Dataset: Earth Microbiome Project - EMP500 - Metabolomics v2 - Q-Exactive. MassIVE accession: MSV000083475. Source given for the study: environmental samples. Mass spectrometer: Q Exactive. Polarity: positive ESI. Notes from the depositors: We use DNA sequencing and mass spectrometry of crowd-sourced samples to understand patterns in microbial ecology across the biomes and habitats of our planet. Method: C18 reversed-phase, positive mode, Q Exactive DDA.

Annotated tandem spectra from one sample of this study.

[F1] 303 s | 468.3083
126.031:11[C2H9NO3P+] 164.047:11[C5H11NO3P+] 165.031:7[C5H10O4P+] 182.058:100[C5H13NO4P+] 325.273:4[C20H37O3+ loss of C2H10NO4P] 343.284:17[C20H39O4+ loss of C2H8NO3P] 432.287:14[C22H43NO5P+ loss of 2 H2O] 450.298:20[C22H45NO6P+ loss of H2O]
Result: Ion formula C22H47NO7P+; adduct and structure open.

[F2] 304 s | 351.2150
55.018:3[C3H3O+] 55.055:3[C4H7+] 67.055:3[C5H7+] 69.070:6[C5H9+] 71.049:15[C4H7O+] 79.054:3[C6H7+] 81.070:5[C6H9+] 83.086:2[C6H11+] 91.054:4[C7H7+] 93.070:5[C7H9+] 95.049:3[C6H7O+] 95.085:3[C7H11+] 97.065:2[C6H9O+] 105.070:3[C8H9+] 107.049:3[C7H7O+] 107.086:3[C8H11+] 109.101:2[C8H13+] 113.060:16[C6H9O2+] 117.070:2[C9H9+] 119.086:3[C9H11+] 121.065:2[C8H9O+] 121.101:2[C9H13+] 125.096:5[C8H13O+] 131.085:3[C10H11+] 135.080:2[C9H11O+] 141.055:2[C7H9O3+] 145.101:2[C11H13+] 147.080:2[C10H11O+] 147.117:2[C11H15+] 177.091:2[C11H13O2+ loss of C9H18O3] 177.128:3[C12H17O+ loss of C8H14O4] 191.106:2[C12H15O2+ loss of C8H16O3] 193.085:3[C11H13O3+ loss of C9H18O2] 315.195:3[C20H27O3+ loss of 2 H2O] 333.203:7 351.214:100[precursor]
Result: Ion formula C20H31O5+; adduct and structure open.

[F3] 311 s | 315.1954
57.034:11 67.055:16[C5H7+] 79.055:15[C6H7+] 81.070:18[C6H9+] 91.054:16[C7H7+] 93.070:16[C7H9+] 105.070:15[C8H9+] 107.086:12[C8H11+] 109.065:14[C7H9O+] 117.070:20[C9H9+ loss of C11H18O3] 119.085:15[C9H11+ loss of C11H16O3] 121.065:11[C8H9O+ loss of C12H18O2] 129.070:17[C10H9+ loss of C10H18O3] 131.085:18[C10H11+ loss of C10H16O3] 133.101:10[C10H13+ loss of C10H14O3] 135.081:11[C9H11O+ loss of C11H16O2] 143.085:19[C11H11+ loss of C9H16O3] 145.101:16[C11H13+ loss of C9H14O3] 147.080:11[C10H11O+ loss of C10H16O2] 155.086:12[C12H11+ loss of C8H16O3] 157.101:18[C12H13+ loss of C8H14O3] 159.117:13[C12H15+ loss of C8H12O3] 161.096:11[C11H13O+ loss of C9H14O2] 169.101:13[C13H13+ loss of C7H14O3] 171.117:12[C13H15+ loss of C7H12O3] 181.101:15[C14H13+ loss of C6H14O3] 183.117:13[C14H15+ loss of C6H12O3] 185.133:11[C14H17+ loss of C6H10O3] 187.112:14[C13H15O+ loss of C7H12O2] 197.132:11[C15H17+ loss of C5H10O3] 199.112:12[C14H15O+ loss of C6H12O2] 213.128:13[C15H17O+ loss of C5H10O2] 223.149:15 279.175:15[C20H23O+ loss of 2 H2O] 297.185:43[C20H25O2+ loss of H2O] 315.195:100[precursor]
Result: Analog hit: FA 20:5;O | [M+H-H2O]+ | delta +13.9793 | +O -H2. That gives C20H27O3+. The link is tentative.

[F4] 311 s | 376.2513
140.038:100[C3H10NO3S+] 376.253:11[precursor]
Result: C19H38NO4S+; most likely C19H37NO4S as [M+H]+. No structure assigned.
Structure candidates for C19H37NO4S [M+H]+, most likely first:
  2-[[(Z)-hexadec-9-enoyl]-methylamino]ethanesulfonic acid, CCCCCCC=CCCCCCCCC(=O)N(C)CCS(=O)(=O)O, p=56%
  none of these, p=44%

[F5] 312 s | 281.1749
79.054:4[C6H7+] 81.070:10[C6H9+] 85.101:8[C6H13+ loss of C10H12O4] 93.070:6[C7H9+ loss of C9H16O4] 95.086:6[C7H11+ loss of C9H14O4] 105.070:6[C8H9+ loss of C8H16O4] 107.086:18[C8H11+ loss of C8H14O4] 109.065:4[C7H9O+ loss of C9H16O3] 109.101:4[C8H13+ loss of C8H12O4] 111.044:13[C6H7O2+ loss of C10H18O2] 113.096:11[C7H13O+ loss of C9H12O3] 119.086:6[C9H11+ loss of C7H14O4] 125.060:5[C7H9O2+ loss of C9H16O2] 133.101:12[C10H13+ loss of C6H12O4] 135.080:7[C9H11O+ loss of C7H14O3] 137.060:100[C8H9O2+ loss of C8H16O2] 151.112:4[C10H15O+ loss of C6H10O3] 161.096:5[C11H13O+ loss of C5H12O3] 175.149:6[C13H19+ loss of C3H6O4] 179.143:11[C12H19O+ loss of C4H6O3] 185.132:10[C14H17+ loss of C2H8O4] 203.143:11[C14H19O+ loss of C2H6O3] 213.128:8[C15H17O+ loss of CH8O3] 221.153:7[C14H21O2+ loss of C2H4O2] 231.138:6[C15H19O2+ loss of CH6O2] 249.149:34[C15H21O3+ loss of CH4O] 267.159:36[C15H23O4+ loss of CH2]
Result: Ion formula C16H25O4+; adduct and structure open.

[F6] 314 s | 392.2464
67.055:4[C5H7+] 69.070:5[C5H9+] 81.070:7[C6H9+] 95.086:12[C7H11+] 109.101:6[C8H13+] 140.038:100[C3H10NO3S+] 392.245:11[precursor]
Result: Ion formula probably C19H38NO5S+.

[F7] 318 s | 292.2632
55.055:5[C4H7+] 57.070:5[C4H9+] 60.045:8[C2H6NO+] 67.055:10[C5H7+] 68.050:5[C4H6N+] 69.070:8[C5H9+] 79.054:10[C6H7+] 80.050:9[C5H6N+] 81.070:32[C6H9+] 83.086:5[C6H11+] 86.060:47[C4H8NO+] 91.054:5[C7H7+] 93.070:13[C7H9+ loss of C12H25NO] 94.065:7[C6H8N+ loss of C13H26O] 95.086:21[C7H11+ loss of C12H23NO] 105.070:8[C8H9+ loss of C11H25NO] 107.086:11[C8H11+ loss of C11H23NO] 109.101:6[C8H13+ loss of C11H21NO] 110.060:5[C6H8NO+ loss of C13H26] 112.076:4[C6H10NO+ loss of C13H24] 117.070:4[C9H9+ loss of C10H25NO] 119.086:5[C9H11+ loss of C10H23NO] 120.081:5[C8H10N+ loss of C11H24O] 121.101:10[C9H13+ loss of C10H21NO] 131.085:8[C10H11+ loss of C9H23NO] 133.101:5[C10H13+ loss of C9H21NO] 135.117:10[C10H15+ loss of C9H19NO] 145.101:8[C11H13+ loss of C8H21NO] 147.117:5[C11H15+ loss of C8H19NO] 159.117:6[C12H15+ loss of C7H19NO] 184.097:4 184.170:4[C11H22NO+ loss of C8H12] 262.253:4[C18H32N+ loss of CH2O] 274.189:5 274.253:12[C19H32N+ loss of H2O] 292.263:100[precursor]
Result: Ion formula C19H34NO+; adduct and structure open.

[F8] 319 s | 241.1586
69.070:6[C5H9+ loss of C12H12O] 81.070:7[C6H9+ loss of C11H12O] 93.070:13[C7H9+ loss of C10H12O] 105.070:9[C8H9+ loss of C9H12O] 107.085:11[C8H11+ loss of C9H10O] 119.049:8[C8H7O+ loss of C9H14] 119.086:21[C9H11+ loss of C8H10O] 121.101:12[C9H13+ loss of C8H8O] 129.070:8[C10H9+ loss of C7H12O] 131.086:6[C10H11+ loss of C7H10O] 133.101:8[C10H13+ loss of C7H8O] 135.080:7[C9H11O+ loss of C8H10] 143.086:14[C11H11+ loss of C6H10O] 145.101:9[C11H13+ loss of C6H8O] 147.080:7[C10H11O+ loss of C7H10] 155.086:5[C12H11+ loss of C5H10O] 156.093:6[C12H12+•] 157.101:25[C12H13+ loss of C5H8O] 159.116:6[C12H15+ loss of C5H6O] 169.101:10[C13H13+ loss of C4H8O] 171.117:25[C13H15+ loss of C4H6O] 179.085:6[C14H11+ loss of C3H10O] 181.101:12[C14H13+ loss of C3H8O] 183.117:11[C14H15+ loss of C3H6O] 185.096:10[C13H13O+ loss of C4H8] 185.132:9[C14H17+ loss of C3H4O] 195.117:6[C15H15+ loss of C2H6O] 197.132:13[C15H17+ loss of C2H4O] 198.109:6 199.111:17[C14H15O+ loss of C3H6] 199.148:12[C15H19+ loss of C2H2O] 207.114:7 208.125:8[C16H16+•] 213.164:21[C16H21+ loss of CO] 223.148:18[C17H19+ loss of H2O] 241.159:100[precursor]
Result: Ion formula C17H21O+; adduct and structure open.

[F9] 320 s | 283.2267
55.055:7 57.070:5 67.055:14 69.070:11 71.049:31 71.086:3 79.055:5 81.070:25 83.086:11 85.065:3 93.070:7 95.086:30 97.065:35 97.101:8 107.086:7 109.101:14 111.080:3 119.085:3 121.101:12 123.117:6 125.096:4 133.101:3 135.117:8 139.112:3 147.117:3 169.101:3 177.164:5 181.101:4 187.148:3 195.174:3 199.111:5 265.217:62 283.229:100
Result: Unknown.

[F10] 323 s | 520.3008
69.070:12[C5H9+] 86.097:28[C5H12N+] 97.101:24[C7H13+] 104.107:100[C5H14NO+] 111.117:13[C8H15+] 146.982:19[C2H5NaO4P+] 343.079:8 358.356:7 461.227:31[C20H39NaO8P+ loss of C3H9N] 520.296:14[precursor]
Result: C23H48NNaO8P+; most likely C23H48NO8P as [M+Na]+. No structure assigned. Likely class: Glycerophospholipids.

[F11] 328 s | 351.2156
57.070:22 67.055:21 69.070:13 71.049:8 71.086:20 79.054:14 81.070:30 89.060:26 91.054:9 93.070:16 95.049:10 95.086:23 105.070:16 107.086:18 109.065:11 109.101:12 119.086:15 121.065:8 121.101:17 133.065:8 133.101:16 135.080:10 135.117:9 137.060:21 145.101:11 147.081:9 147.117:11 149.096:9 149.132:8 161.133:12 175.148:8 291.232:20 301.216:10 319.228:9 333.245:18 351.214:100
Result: No confident match or formula.

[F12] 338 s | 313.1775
55.055:7[C4H7+] 67.055:8[C5H7+] 69.070:6[C5H9+] 79.055:7[C6H7+] 81.070:17[C6H9+] 91.054:8[C7H7+] 93.070:14[C7H9+] 95.086:17[C7H11+] 105.070:10[C8H9+] 117.070:8[C9H9+ loss of C9H17NaO3] 119.085:8[C9H11+ loss of C9H15NaO3] 129.070:23[C10H9+ loss of C8H17NaO3] 131.086:9[C10H11+ loss of C8H15NaO3] 133.101:6[C10H13+ loss of C8H13NaO3] 143.086:16[C11H11+ loss of C7H15NaO3] 145.101:8[C11H13+ loss of C7H13NaO3] 155.085:12[C12H11+ loss of C6H15NaO3] 157.101:13[C12H13+ loss of C6H13NaO3] 159.117:7[C12H15+ loss of C6H11NaO3] 169.101:16[C13H13+ loss of C5H13NaO3] 171.117:20[C13H15+ loss of C5H11NaO3] 181.101:7 183.117:13[C14H15+ loss of C4H11NaO3] 185.132:9[C14H17+ loss of C4H9NaO3] 197.133:14[C15H17+ loss of C3H9NaO3] 199.148:7[C15H19+ loss of C3H7NaO3] 207.116:8[C16H15+ loss of C2H11NaO3] 211.112:7[C15H15O+ loss of C3H11NaO2] 221.132:10[C17H17+ loss of CH9NaO3] 237.164:9[C18H21+ loss of H5NaO3] 239.180:17[C18H23+ loss of H3NaO3] 253.195:10 263.180:22 281.190:26 295.167:34[C18H24NaO2+ loss of H2O] 313.177:100[precursor]
Result: Ion formula C18H26NaO3+; adduct and structure open. Another ion of the same compound would help confirm this.

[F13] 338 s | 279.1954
55.055:19[C4H7+] 57.070:39[C4H9+] 67.055:57[C5H7+] 69.070:52[C5H9+] 71.086:28[C5H11+] 79.054:20[C6H7+] 81.070:100[C6H9+ loss of C11H18O3] 83.086:32[C6H11+ loss of C11H16O3] 93.070:49[C7H9+ loss of C10H18O3] 95.086:92[C7H11+ loss of C10H16O3] 107.086:57[C8H11+ loss of C9H16O3] 109.101:47[C8H13+ loss of C9H14O3] 111.044:53[C6H7O2+ loss of C11H20O] 119.086:17[C9H11+ loss of C8H16O3] 121.101:67[C9H13+ loss of C8H14O3] 123.081:23[C8H11O+ loss of C9H16O2] 123.117:35[C9H15+ loss of C8H12O3] 125.060:49 131.086:16[C10H11+ loss of C7H16O3] 133.101:19[C10H13+ loss of C7H14O3] 135.080:26[C9H11O+ loss of C8H16O2] 135.117:40[C10H15+ loss of C7H12O3] 137.133:19[C10H17+ loss of C7H10O3] 145.101:20[C11H13+ loss of C6H14O3] 149.096:27[C10H13O+ loss of C7H14O2] 149.133:29[C11H17+ loss of C6H10O3] 159.117:23[C12H15+ loss of C5H12O3] 163.112:31[C11H15O+ loss of C6H12O2] 177.128:32[C12H17O+ loss of C5H10O2] 181.122:30 195.138:32[C12H19O2+ loss of C5H8O] 205.195:18 215.180:21 233.190:47 251.201:73 279.195:41[precursor]
Result: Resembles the [M+H-H2O]+ spectrum of FA 17:2;O (m/z 265.2162); the precursor differs by +O -H2. Ion formula C17H27O3+. The scaffold is a hypothesis.

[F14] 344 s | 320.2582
57.070:10[C4H9+] 60.045:20[C2H6NO+] 67.055:8[C5H7+] 69.070:6[C5H9+] 71.086:7[C5H11+] 81.070:21[C6H9+] 83.086:5[C6H11+] 91.054:9[C7H7+] 93.070:12[C7H9+] 95.086:23[C7H11+] 100.076:5[C5H10NO+] 105.070:23[C8H9+] 107.085:9[C8H11+] 109.101:8[C8H13+] 117.070:6[C9H9+] 119.086:22[C9H11+] 121.101:7[C9H13+ loss of C11H21NO2] 131.086:19[C10H11+ loss of C10H23NO2] 133.101:18[C10H13+ loss of C10H21NO2] 135.117:10[C10H15+ loss of C10H19NO2] 145.101:38[C11H13+ loss of C9H21NO2] 147.117:15[C11H15+ loss of C9H19NO2] 149.132:7[C11H17+ loss of C9H17NO2] 159.117:46[C12H15+ loss of C8H19NO2] 161.133:14[C12H17+ loss of C8H17NO2] 173.133:16[C13H17+ loss of C7H17NO2] 175.148:17[C13H19+ loss of C7H15NO2] 187.148:12[C14H19+ loss of C6H15NO2] 201.163:7[C15H21+ loss of C5H13NO2] 231.211:24[C17H27+ loss of C3H7NO2] 257.226:100[C19H29+ loss of CH5NO2] 275.237:42[C19H31O+ loss of CH3NO] 292.263:17[C19H34NO+ loss of CO] 302.216:7 302.248:14[C20H32NO+ loss of H2O] 320.259:50[precursor]
Result: Ion formula C20H34NO2+; adduct and structure open.

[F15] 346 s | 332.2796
56.050:15[C3H6N+] 86.060:15[C4H8NO+] 104.071:100[C4H10NO2+] 122.081:15[C4H12NO3+] 314.269:7[C18H36NO3+ loss of H2O] 332.280:15[precursor]
Result: C18H38NO4+; most likely C18H37NO4 as [M+H]+. No structure assigned. Likely class: Fatty Acyls.
Structure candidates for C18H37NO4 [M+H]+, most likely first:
  [bis(2-hydroxyethyl)amino] tetradecanoate, CCCCCCCCCCCCCC(=O)ON(CCO)CCO, p=42%
  CCCCCCCCCCCCCC(=O)OCC(N)(CO)CO (in silico), p=5%
  none of these, p=53%

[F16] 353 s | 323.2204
55.018:2[C3H3O+] 57.070:4 67.055:7[C5H7+] 69.070:4[C5H9+] 71.086:5 79.055:4[C6H7+] 81.070:11[C6H9+] 83.086:4[C6H11+] 91.054:2[C7H7+] 93.070:7[C7H9+] 95.086:10[C7H11+] 97.065:3[C6H9O+] 105.070:4[C8H9+] 107.085:3[C8H11+] 109.101:6[C8H13+] 117.070:2[C9H9+] 121.101:5[C9H13+] 123.081:3[C8H11O+] 125.096:2[C8H13O+ loss of C11H18O3] 131.086:3[C10H11+ loss of C9H20O4] 133.101:3[C10H13+ loss of C9H18O4] 135.081:2[C9H11O+ loss of C10H20O3] 135.117:2[C10H15+ loss of C9H16O4] 137.060:4[C8H9O2+ loss of C11H22O2] 139.036:6 145.101:2[C11H13+ loss of C8H18O4] 149.096:2[C10H13O+ loss of C9H18O3] 161.097:2[C11H13O+ loss of C8H18O3] 193.159:2 207.138:3 263.200:2 287.238:3 291.195:2 305.211:43[C19H29O3+ loss of H2O] 305.247:4 323.221:100[precursor]
Result: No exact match. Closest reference: FA 18:2;O3 ([M+H-2H2O]+ 293.2111), shifted by +30.0106 (+CH2O). Ion formula C19H31O4+. The scaffold is a hypothesis.

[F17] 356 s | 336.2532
55.055:6[C4H7+] 57.070:12[C4H9+] 60.045:5[C2H6NO+] 67.055:14[C5H7+] 69.070:6[C5H9+] 71.086:10[C5H11+] 79.055:8[C6H7+] 81.070:25[C6H9+] 93.070:10[C7H9+] 95.086:24[C7H11+] 105.070:5[C8H9+] 109.101:5[C8H13+] 110.060:7[C6H8NO+] 119.085:13[C9H11+] 121.065:17[C8H9O+] 121.101:6[C9H13+] 123.080:10[C8H11O+] 133.101:6[C10H13+] 135.080:13[C9H11O+] 147.117:5[C11H15+ loss of C9H19NO3] 150.092:12[C9H12NO+ loss of C11H22O2] 161.096:6[C11H13O+ loss of C9H21NO2] 182.190:7[C12H24N+ loss of C8H10O3] 192.175:5[C13H22N+ loss of C7H12O3] 193.158:6 196.170:38[C12H22NO+ loss of C8H12O2] 224.201:8[C14H26NO+ loss of C6H8O2] 234.185:5[C15H24NO+ loss of C5H10O2] 258.221:6 259.205:17[C18H27O+ loss of C2H7NO2] 276.232:74[C18H30NO+ loss of C2H4O2] 277.216:20[C18H29O2+ loss of C2H5NO] 294.243:83[C18H32NO2+ loss of C2H2O] 318.211:9 318.243:38[C20H32NO2+ loss of H2O] 336.255:100[precursor]
Result: Ion formula C20H34NO3+; adduct and structure open.

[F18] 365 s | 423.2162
55.055:10[C4H7+] 69.034:9[C4H5O+] 79.054:9[C6H7+] 81.070:14[C6H9+] 83.086:15[C6H11+] 93.070:11[C7H9+] 95.049:100[C6H7O+] 105.070:18[C8H9+] 107.086:14[C8H11+] 109.101:11[C8H13+] 119.086:21[C9H11+] 121.065:11[C8H9O+] 131.085:9[C10H11+] 133.101:17[C10H13+] 143.086:36[C11H11+] 145.101:10[C11H13+] 147.080:37[C10H11O+] 155.086:9[C12H11+] 157.102:9[C12H13+] 159.080:12[C11H11O+] 161.096:75[C11H13O+] 171.080:9[C12H11O+] 173.096:10[C12H13O+] 174.068:15[C11H10O2+•] 183.081:17[C13H11O+] 189.091:73[C12H13O2+] 197.096:13[C14H13O+] 201.091:31[C13H13O2+] 211.075:13[C14H11O2+] 213.091:11[C14H13O2+] 225.092:14 243.102:11[C15H15O3+ loss of C11H16O2] 365.175:9[C23H25O4+ loss of C3H6O] 395.223:9 405.208:11 423.219:34[precursor]
Result: Ion formula C26H31O5+; adduct and structure open.
